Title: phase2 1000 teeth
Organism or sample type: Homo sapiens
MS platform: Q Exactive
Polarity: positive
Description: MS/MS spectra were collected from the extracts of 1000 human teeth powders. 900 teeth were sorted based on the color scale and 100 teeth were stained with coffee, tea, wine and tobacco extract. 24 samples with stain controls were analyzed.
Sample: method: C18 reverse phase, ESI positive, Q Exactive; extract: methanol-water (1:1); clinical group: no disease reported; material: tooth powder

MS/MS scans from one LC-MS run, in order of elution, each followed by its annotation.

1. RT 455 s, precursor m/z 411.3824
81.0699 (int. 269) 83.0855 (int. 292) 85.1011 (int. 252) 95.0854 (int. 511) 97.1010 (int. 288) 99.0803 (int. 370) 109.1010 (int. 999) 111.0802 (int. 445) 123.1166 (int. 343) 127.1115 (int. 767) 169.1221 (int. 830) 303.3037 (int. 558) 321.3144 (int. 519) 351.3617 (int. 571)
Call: Main product ions: 351.3617 C24H47O+, 321.3144 C22H41O+, 169.1221 C10H17O2+, 127.1115 C8H15O+, 109.1010 C8H13+, 95.0854 C7H11+. Ion formula C26H51O3+; adduct and structure open. Confidence 0.99.

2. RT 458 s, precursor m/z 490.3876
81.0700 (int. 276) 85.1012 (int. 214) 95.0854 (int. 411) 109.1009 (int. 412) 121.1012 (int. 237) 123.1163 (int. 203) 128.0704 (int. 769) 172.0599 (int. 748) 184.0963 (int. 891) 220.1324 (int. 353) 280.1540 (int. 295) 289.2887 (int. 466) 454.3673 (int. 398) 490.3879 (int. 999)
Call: Peaks explained: 289.2887 C21H37+, 184.0963 C9H14NO3+, 172.0599 C7H10NO4+, 128.0704 C6H10NO2+, 109.1009 C8H13+, 95.0854 C7H11+. Ion formula C30H52NO4+; adduct and structure open. Confidence 0.98.

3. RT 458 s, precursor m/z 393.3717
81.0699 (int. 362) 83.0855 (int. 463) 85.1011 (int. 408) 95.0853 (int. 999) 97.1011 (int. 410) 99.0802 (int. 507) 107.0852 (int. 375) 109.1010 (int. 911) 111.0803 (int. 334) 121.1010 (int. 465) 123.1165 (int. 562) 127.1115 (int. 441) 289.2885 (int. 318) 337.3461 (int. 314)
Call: Fragment formulas: 109.1010 C8H13+, 95.0853 C7H11+. Ion formula C26H49O2+; adduct and structure open. Confidence 0.99.

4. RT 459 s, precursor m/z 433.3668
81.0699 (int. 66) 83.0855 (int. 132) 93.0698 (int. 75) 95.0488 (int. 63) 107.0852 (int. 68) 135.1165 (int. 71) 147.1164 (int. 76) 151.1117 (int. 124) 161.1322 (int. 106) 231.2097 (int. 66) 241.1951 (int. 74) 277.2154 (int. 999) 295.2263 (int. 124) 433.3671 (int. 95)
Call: Fragment formulas: 295.2263 C18H31O3+, 277.2154 C18H29O2+, 151.1117 C10H15O+, 83.0855 C6H11+. Tentative composition C28H49O3+. Confidence 0.51.

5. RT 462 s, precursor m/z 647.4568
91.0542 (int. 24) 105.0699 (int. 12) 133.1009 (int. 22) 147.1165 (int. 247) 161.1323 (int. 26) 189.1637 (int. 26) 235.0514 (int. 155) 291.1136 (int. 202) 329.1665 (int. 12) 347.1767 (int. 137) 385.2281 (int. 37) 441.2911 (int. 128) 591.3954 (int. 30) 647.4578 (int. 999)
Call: Fragments: 347.1767 C20H28O3P+, 291.1136 C16H20O3P+, 235.0514 C12H12O3P+, 147.1165 C11H15+. Ion C42H64O3P+, likely [M+H]+ of C42H63O3P; structure open. Likely class: Benzene and substituted derivatives. Confidence 0.94.
Candidates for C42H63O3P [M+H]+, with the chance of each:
Irgafos 168, CC(C)(C)c1ccc(OP(Oc2ccc(C(C)(C)C)cc2C(C)(C)C)Oc2ccc(C(C)(C)C)cc2C(C)(C)C)c(C(C)(C)C)c1, p=30%
tris(3,5-ditert-butylphenyl) phosphite, CC(C)(C)c1cc(OP(Oc2cc(C(C)(C)C)cc(C(C)(C)C)c2)Oc2cc(C(C)(C)C)cc(C(C)(C)C)c2)cc(C(C)(C)C)c1, p=7%
other, p=63%

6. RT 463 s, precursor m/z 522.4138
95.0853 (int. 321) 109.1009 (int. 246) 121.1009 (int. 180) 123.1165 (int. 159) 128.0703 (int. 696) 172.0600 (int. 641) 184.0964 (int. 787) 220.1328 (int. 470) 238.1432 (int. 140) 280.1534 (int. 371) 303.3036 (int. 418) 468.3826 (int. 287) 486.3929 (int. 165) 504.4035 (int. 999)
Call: Main product ions: 504.4035 C31H54NO4+, 303.3036 C22H39+, 220.1328 C13H18NO2+, 184.0964 C9H14NO3+, 172.0600 C7H10NO4+, 128.0703 C6H10NO2+. Ion C31H56NO5+, likely [M+H]+ of C31H55NO5; structure open. Confidence 0.87.

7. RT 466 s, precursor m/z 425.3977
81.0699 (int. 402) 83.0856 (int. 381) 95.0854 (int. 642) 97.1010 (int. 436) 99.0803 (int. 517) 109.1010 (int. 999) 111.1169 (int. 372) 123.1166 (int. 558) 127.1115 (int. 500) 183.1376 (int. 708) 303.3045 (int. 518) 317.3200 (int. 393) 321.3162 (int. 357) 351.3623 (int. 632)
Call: Peaks explained: 351.3623 C24H47O+, 183.1376 C11H19O2+, 109.1010 C8H13+, 95.0854 C7H11+. Ion C27H53O3+, likely [M+H]+ of C27H52O3; structure open. Confidence 0.82.

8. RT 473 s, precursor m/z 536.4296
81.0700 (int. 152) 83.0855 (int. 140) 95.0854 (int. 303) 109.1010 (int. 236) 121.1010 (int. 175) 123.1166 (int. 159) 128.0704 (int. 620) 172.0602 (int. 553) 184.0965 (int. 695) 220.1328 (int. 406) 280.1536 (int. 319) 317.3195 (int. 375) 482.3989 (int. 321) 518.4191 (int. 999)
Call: Main product ions: 518.4191 C32H56NO4+, 184.0965 C9H14NO3+, 172.0602 C7H10NO4+, 128.0704 C6H10NO2+. Ion C32H58NO5+, likely [M+H]+ of C32H57NO5; structure open. Confidence 0.73.

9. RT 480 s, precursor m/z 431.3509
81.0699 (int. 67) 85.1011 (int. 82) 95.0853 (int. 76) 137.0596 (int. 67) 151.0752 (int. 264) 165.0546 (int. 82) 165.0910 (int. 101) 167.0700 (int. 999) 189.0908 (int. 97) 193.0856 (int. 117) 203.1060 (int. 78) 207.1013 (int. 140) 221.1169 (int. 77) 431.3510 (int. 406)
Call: Fragment formulas: 167.0700 C9H11O3+, 151.0752 C9H11O2+. Ion formula C28H47O3+; adduct and structure open. Likely class: Prenol lipids. Confidence 0.99.

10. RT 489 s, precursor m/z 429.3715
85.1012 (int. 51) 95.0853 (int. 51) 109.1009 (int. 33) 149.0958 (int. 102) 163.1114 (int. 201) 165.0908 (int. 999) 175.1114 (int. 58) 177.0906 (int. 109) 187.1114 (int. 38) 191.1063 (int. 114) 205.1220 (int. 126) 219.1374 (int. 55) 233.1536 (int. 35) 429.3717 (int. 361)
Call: Main product ions: 205.1220 C13H17O2+, 165.0908 C10H13O2+, 163.1114 C11H15O+. Ion formula C29H49O2+; adduct and structure open. Likely class: Prenol lipids. Confidence 0.99.

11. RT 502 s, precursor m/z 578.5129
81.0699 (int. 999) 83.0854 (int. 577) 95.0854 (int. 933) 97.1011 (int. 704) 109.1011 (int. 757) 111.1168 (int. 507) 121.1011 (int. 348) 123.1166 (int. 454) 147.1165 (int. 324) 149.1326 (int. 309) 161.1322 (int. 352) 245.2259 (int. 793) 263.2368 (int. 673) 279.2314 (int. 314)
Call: Tentative composition C36H68NO4+. Confidence 0.59.
Candidates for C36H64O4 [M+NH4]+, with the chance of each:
12-[(9Z,12Z)-octadeca-9,12-dienoyl]oxyoctadec-9-enoic acid, CCCCCC=CCC=CCCCCCCCC(=O)OC(CC=CCCCCCCCC(=O)O)CCCCCC, p=11%
CCCCCC=CCC=CCCCCCCCC(=O)OC(=O)CCCCCCCC=CCC(O)CCCCCC, p=6%
FAHFA 36:3, CCCCCC=CCC=CCCCCCCCC(=O)OC(C=CCCCCCCCC)CCCCCCC(=O)O, p=3%
other, p=80%

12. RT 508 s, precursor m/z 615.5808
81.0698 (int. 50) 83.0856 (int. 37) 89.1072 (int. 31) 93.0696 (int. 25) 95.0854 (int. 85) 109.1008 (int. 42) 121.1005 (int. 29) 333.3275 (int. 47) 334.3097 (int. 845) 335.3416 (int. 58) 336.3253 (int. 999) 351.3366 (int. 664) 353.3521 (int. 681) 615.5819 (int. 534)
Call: Ion C40H75N2O2+, likely [M+H]+ of C40H74N2O2; structure open. Likely class: Fatty Acyls. Confidence 0.94.
Candidates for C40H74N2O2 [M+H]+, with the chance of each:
CCCCCC=CCC=CCCCCCCCC(=O)NCCCCNC(=O)CCCCCCCC=CCCCCCCCC (in silico), p=18%
CCCCCC=CCC=CCCCCCCCC(=O)NCC(C)CNC(=O)CCCCCCCC=CCCCCCCCC (in silico), p=5%
other, p=77%
